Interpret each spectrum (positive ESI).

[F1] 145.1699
72.0815, 6 (C4H10N+); 84.9602, 10; 100.0763, 5; 100.1124, 100 (C6H14N+); 101.1157, 7; 103.9560, 6;
118.9677, 3; 121.9662, 24; 122.0193, 7; 123.9644, 8; 128.0195, 4; 128.0710, 4;
145.1700, 3 (C8H21N2+ (precursor))
Interpretation: C8H21N2+; most likely C8H20N2 as [M+H]+. No structure assigned. Estimated probability 0.92. Elutes at 129 s.
Candidates for C8H20N2 [M+H]+, with the chance of each: N,N'-diethylbutane-1,4-diamine, CCNCCCCNCC (28%); other (72%)

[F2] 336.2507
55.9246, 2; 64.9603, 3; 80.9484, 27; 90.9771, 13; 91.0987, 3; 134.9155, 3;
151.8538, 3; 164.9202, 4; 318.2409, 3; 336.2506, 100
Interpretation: No confident match or formula. Elutes at 247 s.

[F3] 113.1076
53.0394, 3; 55.0550, 4 (C4H7+); 58.0659, 12 (C3H8N+); 68.0502, 9 (C4H6N+); 69.0454, 3; 69.0705, 3;
70.0658, 86 (C4H8N+); 71.0298, 19; 71.0692, 3; 72.0814, 40 (C4H10N+); 72.9378, 11; 79.0549, 8;
80.0348, 3; 85.0765, 8 (C4H9N2+); 86.0605, 6; 90.9482, 6; 94.0656, 4; 96.0450, 3;
96.0812, 100 (C6H10N+); 97.0653, 4; 97.0847, 6; 113.1076, 48 (C6H13N2+ (precursor))
Interpretation: Composition C6H13N2+; not identified further. Estimated probability 1.00. Elutes at 230 s.

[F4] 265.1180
80.9484, 23; 84.0449, 21 (C4H6NO+); 90.9771, 9; 91.0548, 12 (C7H7+ benzyl/tropylium); 128.9532, 9; 129.0659, 22 (C5H9N2O2+);
130.0499, 100 (C5H8NO3+ (piece *C(CCC(N)=O)C(=O)O)); 136.0757, 11 (C8H10NO+ (piece *NC(=O)Cc1ccccc1)); 147.0763, 9 (C5H11N2O3+ (piece *NC(CCC(N)=O)C(=O)O)); 193.8936, 8
Interpretation: Level 2: Phenylacetylglutamine | C13H16N2O4 | [M+H]+ | NC(=O)CCC(NC(=O)Cc1ccccc1)C(=O)O A positional isomer or stereoisomer could give the same spectrum. Class: Organic acids and derivatives / Carboxylic acids and derivatives. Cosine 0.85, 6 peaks. Elutes at 123 s.

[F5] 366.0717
56.9354, 5; 61.0896, 5; 90.9771, 31; 92.0500, 14; 122.0602, 6 (C7H8NO+); 140.0707, 6 (C7H10NO2+);
152.0706, 7 (C8H10NO2+); 155.9965, 5; 161.1079, 5; 234.7361, 6; 273.9154, 5; 293.0752, 5 (C14H14FN2O2S+);
366.0715, 100 (C16H14F2N3O3S+ (precursor))
Interpretation: Composition C16H14F2N3O3S+; not identified further. Class: Benzimidazoles. Estimated probability 0.99. Elutes at 192 s.
Candidates for C16H15F2N3O4S [M+H-H2O]+, with the chance of each: Pantoprazole, COc1ccnc(CS(=O)c2nc3cc(OC(F)F)ccc3[nH]2)c1OC (30%); other (70%)

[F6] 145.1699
72.0814, 7 (C4H10N+); 83.0495, 3; 84.0449, 4; 84.9602, 18; 85.0290, 3; 100.0248, 3;
100.0759, 6; 100.1124, 100 (C6H14N+); 101.1157, 9; 106.0084, 4; 118.0352, 5; 118.9675, 4;
119.9752, 3; 121.9662, 20; 122.0194, 9; 123.9645, 6; 128.0194, 15; 128.0707, 5
Interpretation: C8H21N2+; most likely C8H20N2 as [M+H]+. No structure assigned. Class: Organonitrogen compounds. Estimated probability 0.91. Elutes at 87 s.

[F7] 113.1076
53.0394, 3; 55.0551, 6 (C4H7+); 56.0503, 5 (C3H6N+); 58.0660, 10 (C3H8N+); 68.0501, 11 (C4H6N+); 69.0705, 4 (C5H9+);
70.0658, 87 (C4H8N+); 71.0297, 16; 71.0611, 3; 71.0692, 5; 72.0814, 38 (C4H10N+); 72.9378, 17;
79.0549, 3; 80.0350, 7; 81.0580, 4; 85.0767, 7 (C4H9N2+); 86.0607, 5; 90.9481, 5;
96.0812, 100 (C6H10N+); 97.0846, 6; 113.1076, 53 (C6H13N2+ (precursor))
Interpretation: Composition C6H13N2+; not identified further. Estimated probability 1.00. Elutes at 208 s.

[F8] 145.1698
72.0814, 6 (C4H10N+); 84.9601, 17; 100.0760, 7; 100.1124, 100 (C6H14N+); 101.1157, 9; 102.9705, 3;
103.9558, 6; 105.9543, 4; 118.0652, 3; 118.9675, 5; 121.9662, 19; 122.0193, 14;
123.9646, 9; 128.0193, 11; 128.0708, 5; 128.1436, 4 (C8H18N+)
Interpretation: C8H21N2+; most likely C8H20N2 as [M+H]+. No structure assigned. Estimated probability 0.90. Elutes at 108 s.

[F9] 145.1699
55.0550, 3; 62.9298, 6; 72.0815, 5 (C4H10N+); 84.9602, 6; 100.0761, 4; 100.1124, 100 (C6H14N+);
101.1157, 9; 103.9559, 10; 105.9542, 4; 121.9663, 31; 122.0193, 3; 123.9645, 15;
127.1119, 5; 128.0707, 3
Interpretation: C8H21N2+; most likely C8H20N2 as [M+H]+. No structure assigned. Estimated probability 0.92. Elutes at 163 s.
Candidates for C8H20N2 [M+H]+, with the chance of each: N,N'-diethylbutane-1,4-diamine, CCNCCCCNCC (28%); other (72%)

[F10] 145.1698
62.9298, 4; 72.0814, 5 (C4H10N+); 84.9601, 8; 100.0760, 5; 100.1124, 100 (C6H14N+); 101.1157, 8;
103.9560, 8; 105.9540, 5; 118.0655, 7; 121.9662, 35; 123.9643, 18
Interpretation: C8H21N2+; most likely C8H20N2 as [M+H]+. No structure assigned. Class: Organonitrogen compounds. Estimated probability 0.92. Elutes at 175 s.
Candidates for C8H20N2 [M+H]+, with the chance of each: N,N'-diethylbutane-1,4-diamine, CCNCCCCNCC (28%); other (72%)

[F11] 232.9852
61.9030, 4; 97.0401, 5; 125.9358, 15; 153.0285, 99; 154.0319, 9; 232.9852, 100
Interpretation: Unassigned. Elutes at 134 s.

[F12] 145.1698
58.0660, 3; 62.9298, 4; 72.0814, 5 (C4H10N+); 84.0449, 4; 84.9602, 13; 100.0247, 3;
100.0760, 6; 100.1124, 100 (C6H14N+); 101.1158, 8; 102.9706, 4; 103.9560, 7; 115.0391, 6;
118.0352, 3; 118.9676, 5; 121.9663, 28; 122.0193, 12; 123.9646, 9; 128.0194, 8;
128.0704, 3; 130.0500, 5; 132.9569, 3
Interpretation: C8H21N2+; most likely C8H20N2 as [M+H]+. No structure assigned. Class: Organonitrogen compounds. Estimated probability 0.90. Elutes at 119 s.
Candidates for C8H20N2 [M+H]+, with the chance of each: N,N'-diethylbutane-1,4-diamine, CCNCCCCNCC (27%); other (73%)

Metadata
Organism: Homo sapiens
MS platform: Q Exactive
Sample: material: blood plasma
Data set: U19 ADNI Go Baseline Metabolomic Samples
